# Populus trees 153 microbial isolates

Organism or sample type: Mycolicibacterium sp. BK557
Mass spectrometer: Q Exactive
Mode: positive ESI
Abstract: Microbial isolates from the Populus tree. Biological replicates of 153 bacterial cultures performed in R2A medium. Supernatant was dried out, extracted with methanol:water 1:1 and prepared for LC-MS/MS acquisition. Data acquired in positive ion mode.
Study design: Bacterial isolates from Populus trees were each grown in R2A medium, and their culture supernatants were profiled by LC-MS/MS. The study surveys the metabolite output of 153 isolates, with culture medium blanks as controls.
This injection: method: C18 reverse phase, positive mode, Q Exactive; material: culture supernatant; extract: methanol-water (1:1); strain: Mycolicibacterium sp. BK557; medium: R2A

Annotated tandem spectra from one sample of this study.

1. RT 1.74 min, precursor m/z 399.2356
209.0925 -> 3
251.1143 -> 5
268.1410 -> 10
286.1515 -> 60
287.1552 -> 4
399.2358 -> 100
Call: C17H31N6O5+; most likely C17H30N6O5 as [M+H]+. No structure assigned. Estimated probability 0.97.
Peak assignments: 399.2358: C17H31N6O5+ precursor; 286.1515: C11H20N5O4+ (C6H11NO lost); 268.1410: C11H18N5O3+ (C6H13NO2 lost); 251.1143: C11H15N4O3+ (C6H16N2O2 lost); 209.0925: C10H13N2O3+ (C7H18N4O2 lost)

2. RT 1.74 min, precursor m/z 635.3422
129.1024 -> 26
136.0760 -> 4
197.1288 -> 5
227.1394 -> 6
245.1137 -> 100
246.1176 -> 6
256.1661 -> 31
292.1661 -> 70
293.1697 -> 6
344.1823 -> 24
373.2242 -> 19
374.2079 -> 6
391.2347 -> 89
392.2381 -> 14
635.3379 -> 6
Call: C30H47N6O9+; most likely C30H46N6O9 as [M+H]+. No structure assigned. Class: Carboxylic acids and derivatives. Estimated probability 0.98.
Peak assignments: 635.3379: C30H47N6O9+ precursor; 391.2347: C20H31N4O4+; 374.2079: C20H28N3O4+; 373.2242: C20H29N4O3+; 344.1823: C15H26N3O6+; 292.1661: C15H22N3O3+; 256.1661: C12H22N3O3+; 245.1137: C10H17N2O5+; 227.1394: C11H19N2O3+; 197.1288: C10H17N2O2+; 136.0760: C8H10NO+
Structure candidates for C30H46N6O9 [M+H]+, most likely first: CC(C)C(NC(=O)C(CCCCN)NC(=O)C(N)Cc1ccc(O)cc1)C(=O)N1CCCC1C(=O)NC(CCC(=O)O)C(=O)O (in silico) (0.16); something else (0.84)

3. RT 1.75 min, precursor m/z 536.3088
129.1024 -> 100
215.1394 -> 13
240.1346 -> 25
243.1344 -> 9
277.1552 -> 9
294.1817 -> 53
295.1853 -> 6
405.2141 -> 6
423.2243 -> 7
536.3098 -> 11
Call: C26H42N5O7+; most likely C26H41N5O7 as [M+H]+. No structure assigned. Estimated probability 0.99.
Peak assignments: 536.3098: C26H42N5O7+ precursor; 423.2243: C20H31N4O6+ (C6H11NO lost); 405.2141: C20H29N4O5+ (C6H13NO2 lost); 294.1817: C15H24N3O3+; 277.1552: C15H21N2O3+; 243.1344: C11H19N2O4+; 240.1346: C11H18N3O3+; 215.1394: C10H19N2O3+

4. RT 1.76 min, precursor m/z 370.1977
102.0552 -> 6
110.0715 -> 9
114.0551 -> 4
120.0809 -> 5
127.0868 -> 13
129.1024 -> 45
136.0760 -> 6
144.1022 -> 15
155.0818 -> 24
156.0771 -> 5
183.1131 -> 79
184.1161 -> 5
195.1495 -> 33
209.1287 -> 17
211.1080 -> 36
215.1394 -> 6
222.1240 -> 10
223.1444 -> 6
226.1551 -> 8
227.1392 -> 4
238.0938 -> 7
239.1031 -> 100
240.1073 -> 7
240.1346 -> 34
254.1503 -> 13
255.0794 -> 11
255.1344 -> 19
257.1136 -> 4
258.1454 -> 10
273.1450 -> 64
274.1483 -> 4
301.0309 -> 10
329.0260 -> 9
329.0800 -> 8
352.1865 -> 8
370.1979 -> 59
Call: C17H28N3O6+; most likely C17H27N3O6 as [M+H]+. No structure assigned. Estimated probability 0.85.
Peak assignments: 370.1979: C17H28N3O6+ precursor; 352.1865: C17H26N3O5+ (H2O lost); 273.1450: C12H21N2O5+ (C5H7NO lost); 258.1454: C11H20N3O4+ (C6H8O2 lost); 257.1136: C11H17N2O5+ (C6H11NO lost); 255.1344: C12H19N2O4+ (C5H9NO2 lost); 254.1503: C12H20N3O3+ (C5H8O3 lost); 240.1346: C11H18N3O3+ (C6H10O3 lost); 239.1031: C11H15N2O4+ (C6H13NO2 lost); 227.1392: C11H19N2O3+ (C6H9NO3 lost); 226.1551: C11H20N3O2+ (C6H8O4 lost); 223.1444: C12H19N2O2+ (C5H9NO4 lost); 222.1240: C11H16N3O2+ (C6H12O4 lost); 215.1394: C10H19N2O3+ (C7H9NO3 lost); 211.1080: C10H15N2O3+ (C7H13NO3 lost); 209.1287: C11H17N2O2+ (C6H11NO4 lost); 195.1495: C11H19N2O+ (C6H9NO5 lost); 183.1131: C9H15N2O2+ (C8H13NO4 lost); 156.0771: C6H10N3O2+; 155.0818: C7H11N2O2+; 144.1022: C7H14NO2+; 136.0760: C8H10NO+; 127.0868: C6H11N2O+; 120.0809: C8H10N+; 114.0551: C5H8NO2+; 110.0715: C5H8N3+; 102.0552: C4H8NO2+

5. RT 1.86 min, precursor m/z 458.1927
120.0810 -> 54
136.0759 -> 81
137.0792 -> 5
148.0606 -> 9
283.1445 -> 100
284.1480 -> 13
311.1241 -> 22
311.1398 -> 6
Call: C23H28N3O7+; most likely C23H27N3O7 as [M+H]+. No structure assigned. Estimated probability 1.00.
Peak assignments: 311.1398: C18H19N2O3+ (C5H9NO4 lost); 311.1241: C14H19N2O6+ (C9H9NO lost); 283.1445: C17H19N2O2+ (C6H9NO5 lost); 148.0606: C5H10NO4+; 136.0759: C8H10NO+; 120.0810: C8H10N+
Structure candidates for C23H27N3O7 [M+H]+, most likely first: Phe-Tyr-Glu, NC(Cc1ccccc1)C(=O)NC(Cc1ccc(O)cc1)C(=O)NC(CCC(=O)O)C(=O)O (0.47); Tyr-Phe-Glu, NC(Cc1ccc(O)cc1)C(=O)NC(Cc1ccccc1)C(=O)NC(CCC(=O)O)C(=O)O (0.04); something else (0.49)

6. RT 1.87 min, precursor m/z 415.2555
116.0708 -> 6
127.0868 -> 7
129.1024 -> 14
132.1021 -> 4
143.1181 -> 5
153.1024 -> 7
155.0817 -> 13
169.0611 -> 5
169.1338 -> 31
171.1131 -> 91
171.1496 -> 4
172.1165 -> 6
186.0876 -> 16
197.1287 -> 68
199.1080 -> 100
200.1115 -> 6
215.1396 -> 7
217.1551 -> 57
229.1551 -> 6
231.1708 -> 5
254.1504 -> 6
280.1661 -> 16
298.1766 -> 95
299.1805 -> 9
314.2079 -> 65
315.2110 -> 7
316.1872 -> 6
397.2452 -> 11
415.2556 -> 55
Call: C19H35N4O6+; most likely C19H34N4O6 as [M+H]+. No structure assigned. Estimated probability 0.99.
Peak assignments: 415.2556: C19H35N4O6+ precursor; 397.2452: C19H33N4O5+ (H2O lost); 316.1872: C14H26N3O5+ (C5H9NO lost); 314.2079: C15H28N3O4+ (C4H7NO2 lost); 298.1766: C14H24N3O4+ (C5H11NO2 lost); 280.1661: C14H22N3O3+ (C5H13NO3 lost); 254.1504: C12H20N3O3+ (C7H15NO3 lost); 231.1708: C11H23N2O3+ (C8H12N2O3 lost); 229.1551: C11H21N2O3+ (C8H14N2O3 lost); 217.1551: C10H21N2O3+ (C9H14N2O3 lost); 215.1396: C10H19N2O3+; 199.1080: C9H15N2O3+; 197.1287: C10H17N2O2+; 186.0876: C7H12N3O3+; 171.1496: C9H19N2O+; 171.1131: C8H15N2O2+; 169.1338: C9H17N2O+; 169.0611: C7H9N2O3+; 155.0817: C7H11N2O2+; 153.1024: C8H13N2O+; 143.1181: C7H15N2O+; 132.1021: C6H14NO2+; 127.0868: C6H11N2O+; 116.0708: C5H10NO2+
Structure candidates for C19H34N4O6 [M+H]+, most likely first: CC(C)C(NC(=O)C(NC(=O)C1CCCN1C(=O)C(N)C(C)O)C(C)C)C(=O)O (in silico) (0.18); something else (0.82)

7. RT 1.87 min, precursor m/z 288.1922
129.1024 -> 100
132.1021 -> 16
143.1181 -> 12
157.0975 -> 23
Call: C13H26N3O4+; most likely C13H25N3O4 as [M+H]+. No structure assigned. Class: Carboxylic acids and derivatives. Estimated probability 0.96.
Peak assignments: 157.0975: C7H13N2O2+ (C6H13NO2 lost); 143.1181: C7H15N2O+ (C6H11NO3 lost); 132.1021: C6H14NO2+ (C7H12N2O2 lost)
Structure candidates for C13H25N3O4 [M+H]+, most likely first: Gly-Val-Leu, CC(C)CC(NC(=O)C(NC(=O)CN)C(C)C)C(=O)O (0.32); Gly-Val-Ile, CCC(C)C(NC(=O)C(NC(=O)CN)C(C)C)C(=O)O (0.07); something else (0.61)

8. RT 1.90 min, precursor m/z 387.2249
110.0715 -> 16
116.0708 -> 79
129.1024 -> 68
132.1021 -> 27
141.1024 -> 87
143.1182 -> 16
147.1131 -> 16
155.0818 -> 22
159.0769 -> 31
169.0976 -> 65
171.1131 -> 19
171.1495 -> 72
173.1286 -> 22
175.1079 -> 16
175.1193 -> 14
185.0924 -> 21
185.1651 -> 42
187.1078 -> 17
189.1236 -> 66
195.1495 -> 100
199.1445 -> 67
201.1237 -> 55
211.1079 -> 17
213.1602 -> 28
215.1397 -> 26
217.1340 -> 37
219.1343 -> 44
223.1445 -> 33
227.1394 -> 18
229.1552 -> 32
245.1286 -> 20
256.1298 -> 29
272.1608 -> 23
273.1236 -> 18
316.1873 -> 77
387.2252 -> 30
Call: C17H31N4O6+; most likely C17H30N4O6 as [M+H]+. No structure assigned. Class: Polypeptides. Estimated probability 0.94.
Peak assignments: 387.2252: C17H31N4O6+ precursor; 316.1873: C14H26N3O5+ (C3H5NO lost); 273.1236: C15H17N2O3+ (C2H14N2O3 lost); 272.1608: C12H22N3O4+ (C5H9NO2 lost); 256.1298: C11H18N3O4+ (C6H13NO2 lost); 245.1286: C14H17N2O2+ (C3H14N2O4 lost); 229.1552: C11H21N2O3+ (C6H10N2O3 lost); 227.1394: C11H19N2O3+ (C6H12N2O3 lost); 223.1445: C12H19N2O2+ (C5H12N2O4 lost); 219.1343: C9H19N2O4+ (C8H12N2O2 lost); 215.1397: C10H19N2O3+ (C7H12N2O3 lost); 213.1602: C11H21N2O2+ (C6H10N2O4 lost); 211.1079: C10H15N2O3+ (C7H16N2O3 lost); 201.1237: C9H17N2O3+ (C8H14N2O3 lost); 199.1445: C10H19N2O2+ (C7H12N2O4 lost); 195.1495: C11H19N2O+ (C6H12N2O5 lost); 189.1236: C8H17N2O3+ (C9H14N2O3 lost); 187.1078: C8H15N2O3+; 185.1651: C10H21N2O+; 185.0924: C8H13N2O3+; 175.1193: C6H15N4O2+; 175.1079: C7H15N2O3+; 173.1286: C8H17N2O2+; 171.1495: C9H19N2O+; 171.1131: C8H15N2O2+; 169.0976: C8H13N2O2+; 159.0769: C6H11N2O3+; 155.0818: C7H11N2O2+; 147.1131: C6H15N2O2+; 143.1182: C7H15N2O+; 141.1024: C7H13N2O+; 132.1021: C6H14NO2+; 116.0708: C5H10NO2+; 110.0715: C5H8N3+

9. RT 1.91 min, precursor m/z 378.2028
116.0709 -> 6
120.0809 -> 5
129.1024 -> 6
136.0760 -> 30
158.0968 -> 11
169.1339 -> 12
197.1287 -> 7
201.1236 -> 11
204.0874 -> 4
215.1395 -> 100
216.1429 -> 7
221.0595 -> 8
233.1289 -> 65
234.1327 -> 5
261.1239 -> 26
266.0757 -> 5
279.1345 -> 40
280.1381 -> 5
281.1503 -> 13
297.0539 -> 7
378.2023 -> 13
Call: C19H28N3O5+; most likely C19H27N3O5 as [M+H]+. No structure assigned. Estimated probability 0.99.
Peak assignments: 378.2023: C19H28N3O5+ precursor; 281.1503: C14H21N2O4+ (C5H7NO lost); 279.1345: C14H19N2O4+ (C5H9NO lost); 261.1239: C14H17N2O3+ (C5H11NO2 lost); 233.1289: C13H17N2O2+ (C6H11NO3 lost); 215.1395: C10H19N2O3+ (C9H9NO2 lost); 204.0874: C8H14NO5+ (C11H14N2 lost); 201.1236: C9H17N2O3+ (C10H11NO2 lost); 197.1287: C10H17N2O2+ (C9H11NO3 lost); 169.1339: C9H17N2O+; 158.0968: C11H12N+; 136.0760: C8H10NO+; 120.0809: C8H10N+; 116.0709: C5H10NO2+

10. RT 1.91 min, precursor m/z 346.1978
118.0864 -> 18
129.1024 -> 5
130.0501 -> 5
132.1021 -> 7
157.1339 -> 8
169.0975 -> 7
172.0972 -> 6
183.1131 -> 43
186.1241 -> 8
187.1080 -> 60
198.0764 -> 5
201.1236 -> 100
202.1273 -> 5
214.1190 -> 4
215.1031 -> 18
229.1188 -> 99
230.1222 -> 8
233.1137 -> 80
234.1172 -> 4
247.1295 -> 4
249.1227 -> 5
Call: C15H28N3O6+; most likely C15H27N3O6 as [M+H]+. No structure assigned. Estimated probability 1.00.
Peak assignments: 249.1227: C13H17N2O3+ (C2H11NO3 lost); 247.1295: C10H19N2O5+ (C5H9NO lost); 233.1137: C9H17N2O5+ (C6H11NO lost); 229.1188: C10H17N2O4+ (C5H11NO2 lost); 215.1031: C9H15N2O4+ (C6H13NO2 lost); 214.1190: C9H16N3O3+ (C6H12O3 lost); 201.1236: C9H17N2O3+ (C6H11NO3 lost); 198.0764: C9H12NO4+ (C6H16N2O2 lost); 187.1080: C8H15N2O3+ (C7H13NO3 lost); 186.1241: C8H16N3O2+ (C7H12O4 lost); 183.1131: C9H15N2O2+ (C6H13NO4 lost); 172.0972: C8H14NO3+ (C7H14N2O3 lost); 169.0975: C8H13N2O2+ (C7H15NO4 lost); 157.1339: C8H17N2O+ (C7H11NO5 lost); 132.1021: C6H14NO2+; 130.0501: C5H8NO3+; 118.0864: C5H12NO2+

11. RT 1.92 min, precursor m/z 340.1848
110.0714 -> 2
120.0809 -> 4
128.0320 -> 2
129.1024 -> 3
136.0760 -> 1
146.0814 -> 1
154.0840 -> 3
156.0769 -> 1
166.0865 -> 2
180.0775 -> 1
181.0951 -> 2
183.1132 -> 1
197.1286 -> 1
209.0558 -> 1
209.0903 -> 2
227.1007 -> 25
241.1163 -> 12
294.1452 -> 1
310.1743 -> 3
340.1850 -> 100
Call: C14H27N3NaO5+; most likely C14H27N3O5 as [M+Na]+. No structure assigned. Estimated probability 0.99.
Peak assignments: 340.1850: C14H27N3NaO5+ precursor; 310.1743: C13H25N3NaO4+ (CH2O lost); 241.1163: C9H18N2NaO4+ (C5H9NO lost); 227.1007: C8H16N2NaO4+ (C6H11NO lost); 209.0903: C8H14N2NaO3+ (C6H13NO2 lost); 197.1286: C10H17N2O2+ (C4H10NNaO3 lost); 183.1132: C9H15N2O2+ (C5H12NNaO3 lost); 181.0951: C7H14N2NaO2+ (C7H13NO3 lost); 180.0775: C8H10N3O2+ (C6H17NaO3 lost); 166.0865: C9H12NO2+ (C5H15N2NaO3 lost); 156.0769: C6H10N3O2+ (C8H17NaO3 lost); 154.0840: C6H13NNaO2+ (C8H14N2O3 lost); 146.0814: C6H12NO3+ (C8H15N2NaO2 lost); 136.0760: C8H10NO+; 128.0320: C3H7NNaO3+; 120.0809: C8H10N+; 110.0714: C5H8N3+

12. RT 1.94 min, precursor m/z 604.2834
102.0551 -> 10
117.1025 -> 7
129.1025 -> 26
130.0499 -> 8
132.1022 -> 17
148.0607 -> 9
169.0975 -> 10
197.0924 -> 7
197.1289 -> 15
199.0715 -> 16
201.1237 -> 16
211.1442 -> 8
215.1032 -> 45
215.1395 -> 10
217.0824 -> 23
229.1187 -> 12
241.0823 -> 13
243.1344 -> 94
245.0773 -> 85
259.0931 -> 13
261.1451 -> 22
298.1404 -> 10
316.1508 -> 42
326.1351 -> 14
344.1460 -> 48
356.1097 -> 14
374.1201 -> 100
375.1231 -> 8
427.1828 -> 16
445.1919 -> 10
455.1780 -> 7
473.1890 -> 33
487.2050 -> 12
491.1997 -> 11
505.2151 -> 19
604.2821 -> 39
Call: C25H42N5O12+; most likely C25H41N5O12 as [M+H]+. No structure assigned. Estimated probability 0.99.
Peak assignments: 604.2821: C25H42N5O12+ precursor; 505.2151: C20H33N4O11+ (C5H9NO lost); 491.1997: C19H31N4O11+ (C6H11NO lost); 487.2050: C20H31N4O10+ (C5H11NO2 lost); 473.1890: C19H29N4O10+ (C6H13NO2 lost); 455.1780: C19H27N4O9+ (C6H15NO3 lost); 445.1919: C18H29N4O9+ (C7H13NO3 lost); 374.1201: C14H20N3O9+; 356.1097: C14H18N3O8+; 344.1460: C14H22N3O7+; 326.1351: C14H20N3O6+; 316.1508: C13H22N3O6+; 298.1404: C13H20N3O5+; 261.1451: C11H21N2O5+; 259.0931: C10H15N2O6+; 245.0773: C9H13N2O6+; 243.1344: C11H19N2O4+; 241.0823: C10H13N2O5+; 229.1187: C10H17N2O4+; 217.0824: C8H13N2O5+; 215.1395: C10H19N2O3+; 215.1032: C9H15N2O4+; 211.1442: C11H19N2O2+; 201.1237: C9H17N2O3+; 199.0715: C8H11N2O4+; 197.1289: C10H17N2O2+; 197.0924: C9H13N2O3+; 169.0975: C8H13N2O2+; 148.0607: C5H10NO4+; 132.1022: C6H14NO2+; 130.0499: C5H8NO3+; 117.1025: C5H13N2O+; 102.0551: C4H8NO2+
